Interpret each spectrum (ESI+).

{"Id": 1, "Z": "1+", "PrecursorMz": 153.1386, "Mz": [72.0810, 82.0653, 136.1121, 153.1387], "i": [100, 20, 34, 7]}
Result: Composition C9H17N2+; not identified further. Retention time: 2.3 min.
Peaks: 72.0810 C4H10N+ (loss of C5H7N) | 82.0653 C5H8N+ (loss of C4H9N) | 136.1121 C9H14N+ (loss of NH3) | 153.1387 C9H17N2+ (precursor)

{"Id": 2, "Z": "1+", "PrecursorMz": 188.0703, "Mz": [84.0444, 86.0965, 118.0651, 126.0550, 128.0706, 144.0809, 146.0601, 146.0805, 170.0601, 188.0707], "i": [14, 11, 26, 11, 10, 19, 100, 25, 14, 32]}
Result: Composition C11H10NO2+; not identified further. Retention time: 2.7 min.
Peaks: 84.0444 C4H6NO+ | 118.0651 C8H8N+ (loss of C3H2O2) | 144.0809 C10H10N+ (loss of CO2) | 146.0601 C9H8NO+ (loss of C2H2O) | 170.0601 C11H8NO+ (loss of H2O) | 188.0707 C11H10NO2+ (precursor)

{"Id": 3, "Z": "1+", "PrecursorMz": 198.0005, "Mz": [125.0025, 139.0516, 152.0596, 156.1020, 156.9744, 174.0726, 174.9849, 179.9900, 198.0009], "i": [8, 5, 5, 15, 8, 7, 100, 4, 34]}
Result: Unknown. Retention time: 2.5 min.

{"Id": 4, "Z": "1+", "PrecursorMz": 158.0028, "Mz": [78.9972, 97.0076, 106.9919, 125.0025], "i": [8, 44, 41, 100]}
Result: No annotation. Retention time: 2.3 min.

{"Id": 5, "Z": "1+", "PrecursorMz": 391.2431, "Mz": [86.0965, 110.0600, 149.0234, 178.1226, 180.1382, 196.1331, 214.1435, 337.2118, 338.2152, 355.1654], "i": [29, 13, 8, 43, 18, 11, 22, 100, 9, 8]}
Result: Likely formula C18H34N2O7 ([M+H]+, ion C18H35N2O7+). Class: Carboxylic acids and derivatives. Retention time: 2.5 min.
Peaks: 86.0965 C5H12N+ | 110.0600 C6H8NO+ | 149.0234 C8H5O3+ | 178.1226 C11H16NO+ | 180.1382 C11H18NO+ | 196.1331 C11H18NO2+ | 214.1435 C11H20NO3+ | 337.2118 C18H29N2O4+ (loss of 3 H2O)

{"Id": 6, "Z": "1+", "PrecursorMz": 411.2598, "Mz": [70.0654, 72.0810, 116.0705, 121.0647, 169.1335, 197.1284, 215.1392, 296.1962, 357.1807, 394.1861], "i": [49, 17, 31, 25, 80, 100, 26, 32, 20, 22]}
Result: Likely formula C20H34N4O5 ([M+H]+, ion C20H35N4O5+). Retention time: 2.4 min.
Possible structures for C20H34N4O5 [M+H]+ (probability): CC(C)C(N)C(=O)N1CCCC1C(=O)NC(C(=O)N1CCCC1C(=O)O)C(C)C (in silico) (21%) | Pro-Val-Val-Pro, CC(C)C(NC(=O)C1CCCN1)C(=O)NC(C(=O)N1CCCC1C(=O)O)C(C)C (4%) | something else (75%)
Peaks: 70.0654 C4H8N+ | 72.0810 C4H10N+ | 116.0705 C5H10NO2+ | 121.0647 C8H9O+ | 169.1335 C9H17N2O+ | 197.1284 C10H17N2O2+ | 215.1392 C10H19N2O3+ | 296.1962 C15H26N3O3+

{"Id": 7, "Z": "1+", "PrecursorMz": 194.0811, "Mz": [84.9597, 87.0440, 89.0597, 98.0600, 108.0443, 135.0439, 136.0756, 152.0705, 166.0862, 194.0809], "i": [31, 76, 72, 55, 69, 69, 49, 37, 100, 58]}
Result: Composition C10H12NO3+; not identified further. Retention time: 1.9 min.
Peaks: 87.0440 C4H7O2+ | 89.0597 C4H9O2+ | 98.0600 C5H8NO+ (loss of C5H4O2) | 108.0443 C6H6NO+ (loss of C4H6O2) | 135.0439 C8H7O2+ (loss of C2H5NO) | 136.0756 C8H10NO+ (loss of C2H2O2) | 152.0705 C8H10NO2+ (loss of C2H2O) | 166.0862 C9H12NO2+ (loss of CO) | 194.0809 C10H12NO3+ (precursor)

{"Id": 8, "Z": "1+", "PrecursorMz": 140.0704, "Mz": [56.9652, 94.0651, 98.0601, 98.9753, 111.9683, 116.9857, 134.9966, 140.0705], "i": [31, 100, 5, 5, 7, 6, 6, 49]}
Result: Likely formula C7H9NO2 ([M+H]+, ion C7H10NO2+). Retention time: 2.1 min.
Peaks: 94.0651 C6H8N+ (loss of CH2O2) | 98.0601 C5H8NO+ (loss of C2H2O) | 140.0705 C7H10NO2+ (precursor)

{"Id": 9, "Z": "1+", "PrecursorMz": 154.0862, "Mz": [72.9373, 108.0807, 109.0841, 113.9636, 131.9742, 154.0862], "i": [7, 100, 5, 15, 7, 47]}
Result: Composition C8H12NO2+; not identified further. Retention time: 2.7 min.
Peaks: 108.0807 C7H10N+ (loss of CH2O2) | 154.0862 C8H12NO2+ (precursor)

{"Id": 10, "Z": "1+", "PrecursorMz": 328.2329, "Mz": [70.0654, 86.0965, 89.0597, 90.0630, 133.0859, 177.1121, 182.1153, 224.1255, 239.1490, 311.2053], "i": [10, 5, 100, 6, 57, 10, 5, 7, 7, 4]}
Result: Likely formula C14H30O7 ([M+NH4]+, ion C14H34NO7+). Retention time: 2.6 min.
Possible structures for C14H30O7 [M+NH4]+ (probability): CCOCCOCCOCCOCCOCCOCCO (48%) | CCC(O)COCCOCCOCCOCCOCCO (3%) | something else (49%)
Peaks: 89.0597 C4H9O2+ | 177.1121 C8H17O4+ | 239.1490 C10H23O6+ (loss of C4H11NO) | 311.2053 C14H31O7+ (loss of NH3)

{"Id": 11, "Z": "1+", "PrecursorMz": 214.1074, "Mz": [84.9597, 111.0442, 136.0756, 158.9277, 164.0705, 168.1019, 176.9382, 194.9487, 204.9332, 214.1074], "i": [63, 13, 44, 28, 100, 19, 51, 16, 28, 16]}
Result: Composition C10H16NO4+; not identified further. Retention time: 2.0 min.
Peaks: 111.0442 C6H7O2+ | 136.0756 C8H10NO+ (loss of C2H6O3) | 164.0705 C9H10NO2+ (loss of CH6O2) | 168.1019 C9H14NO2+ (loss of CH2O2) | 214.1074 C10H16NO4+ (precursor)

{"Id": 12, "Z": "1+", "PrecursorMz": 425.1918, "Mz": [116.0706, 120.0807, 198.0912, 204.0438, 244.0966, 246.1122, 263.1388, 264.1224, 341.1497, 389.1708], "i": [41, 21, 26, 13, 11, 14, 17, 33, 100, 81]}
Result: Likely formula C20H28N2O8 ([M+H]+, ion C20H29N2O8+). Class: Carboxylic acids and derivatives. Retention time: 2.2 min.
Possible structures for C20H28N2O8 [M+H]+ (probability): O=C(CNC(Cc1ccccc1)C(=O)N1CCCC1C(=O)O)C(O)C(O)C(O)CO (in silico) (13%) | O=C(O)C1CCCN1C(=O)C(Cc1ccccc1)NCC1(O)OC(CO)C(O)C1O (in silico) (4%) | something else (83%)
Peaks: 116.0706 C5H10NO2+ | 120.0807 C8H10N+ | 198.0912 C13H12NO+ | 244.0966 C14H14NO3+ | 246.1122 C14H16NO3+ | 263.1388 C14H19N2O3+ | 264.1224 C14H18NO4+ | 341.1497 C19H21N2O4+ (loss of CH8O4) | 389.1708 C20H25N2O6+ (loss of 2 H2O)

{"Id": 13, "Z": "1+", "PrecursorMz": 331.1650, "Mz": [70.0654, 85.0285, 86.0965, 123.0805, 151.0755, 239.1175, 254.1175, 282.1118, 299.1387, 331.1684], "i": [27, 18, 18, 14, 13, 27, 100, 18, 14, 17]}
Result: Composition C18H23N2O4+; not identified further. Retention time: 2.5 min.
Peaks: 70.0654 C4H8N+ | 85.0285 C4H5O2+ | 86.0965 C5H12N+ | 123.0805 C8H11O+ | 151.0755 C9H11O2+ | 239.1175 C15H15N2O+ (loss of C3H8O3) | 254.1175 C16H16NO2+ (loss of C2H7NO2) | 282.1118 C17H16NO3+ (loss of CH7NO) | 299.1387 C17H19N2O3+ (loss of CH4O) | 331.1684 C18H23N2O4+ (precursor)

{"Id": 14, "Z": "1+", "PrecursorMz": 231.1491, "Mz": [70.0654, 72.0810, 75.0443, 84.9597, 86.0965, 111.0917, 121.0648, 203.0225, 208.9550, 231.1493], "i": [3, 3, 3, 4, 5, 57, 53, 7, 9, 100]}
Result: Composition C14H19N2O+; not identified further. Retention time: 2.5 min.
Peaks: 70.0654 C4H8N+ | 72.0810 C4H10N+ | 86.0965 C5H12N+ | 111.0917 C6H11N2+ | 121.0648 C8H9O+ | 231.1493 C14H19N2O+ (precursor)

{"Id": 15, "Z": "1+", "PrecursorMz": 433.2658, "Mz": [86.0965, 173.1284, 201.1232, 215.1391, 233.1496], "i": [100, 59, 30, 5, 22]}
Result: Likely formula C19H36N4O7 ([M+H]+, ion C19H37N4O7+). Retention time: 2.2 min.
Peaks: 86.0965 C5H12N+ | 173.1284 C8H17N2O2+ | 201.1232 C9H17N2O3+ | 215.1391 C10H19N2O3+ | 233.1496 C10H21N2O4+

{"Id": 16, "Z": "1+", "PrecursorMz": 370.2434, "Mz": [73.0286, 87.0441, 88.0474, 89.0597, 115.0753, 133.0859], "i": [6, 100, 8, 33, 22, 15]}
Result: Likely formula C16H32O8 ([M+NH4]+, ion C16H36NO8+). Retention time: 2.7 min.
Peaks: 73.0286 C3H5O2+ | 87.0441 C4H7O2+ | 89.0597 C4H9O2+ | 115.0753 C6H11O2+

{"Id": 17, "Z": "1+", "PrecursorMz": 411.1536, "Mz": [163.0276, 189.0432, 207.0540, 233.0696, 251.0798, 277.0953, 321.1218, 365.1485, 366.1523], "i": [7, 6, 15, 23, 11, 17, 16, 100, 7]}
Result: Not annotated. Retention time: 2.0 min.

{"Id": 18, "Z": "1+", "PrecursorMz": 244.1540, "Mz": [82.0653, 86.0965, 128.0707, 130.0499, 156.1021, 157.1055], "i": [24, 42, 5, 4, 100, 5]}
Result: Composition C12H22NO4+; not identified further. Retention time: 2.1 min.
Peaks: 82.0653 C5H8N+ | 86.0965 C5H12N+ | 128.0707 C6H10NO2+ | 130.0499 C5H8NO3+ | 156.1021 C8H14NO2+ (loss of C4H8O2)

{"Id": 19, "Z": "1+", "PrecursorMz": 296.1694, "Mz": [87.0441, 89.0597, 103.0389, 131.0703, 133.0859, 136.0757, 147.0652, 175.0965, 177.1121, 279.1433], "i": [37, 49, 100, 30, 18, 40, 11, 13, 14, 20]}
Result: Composition C12H26NO7+; not identified further. Retention time: 2.1 min.
Peaks: 87.0441 C4H7O2+ | 89.0597 C4H9O2+ | 103.0389 C4H7O3+ | 131.0703 C6H11O3+ | 147.0652 C6H11O4+ | 175.0965 C8H15O4+ | 177.1121 C8H17O4+ | 279.1433 C12H23O7+ (loss of NH3)

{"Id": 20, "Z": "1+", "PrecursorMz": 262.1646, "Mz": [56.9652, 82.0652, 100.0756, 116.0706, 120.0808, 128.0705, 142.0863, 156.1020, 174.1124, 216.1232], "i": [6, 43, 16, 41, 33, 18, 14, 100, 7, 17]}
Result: Likely formula C12H23NO5 ([M+H]+, ion C12H24NO5+). Class: Carboxylic acids and derivatives. Retention time: 2.1 min.
Peaks: 82.0652 C5H8N+ | 100.0756 C5H10NO+ | 116.0706 C5H10NO2+ | 120.0808 C8H10N+ | 128.0705 C6H10NO2+ | 142.0863 C7H12NO2+ | 156.1020 C8H14NO2+ | 174.1124 C8H16NO3+ (loss of C4H8O2) | 216.1232 C10H18NO4+ (loss of C2H6O)

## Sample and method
Species: Homo sapiens
Acquired on: Q Exactive
Study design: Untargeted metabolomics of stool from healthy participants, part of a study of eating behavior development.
Run details: method: C18 RP-UHPLC, Q Exactive, positive mode; clinical group: healthy; extract: ethanol-water (9:1); material: stool
Title: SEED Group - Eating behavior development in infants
Keywords: Metabolomics
Accession: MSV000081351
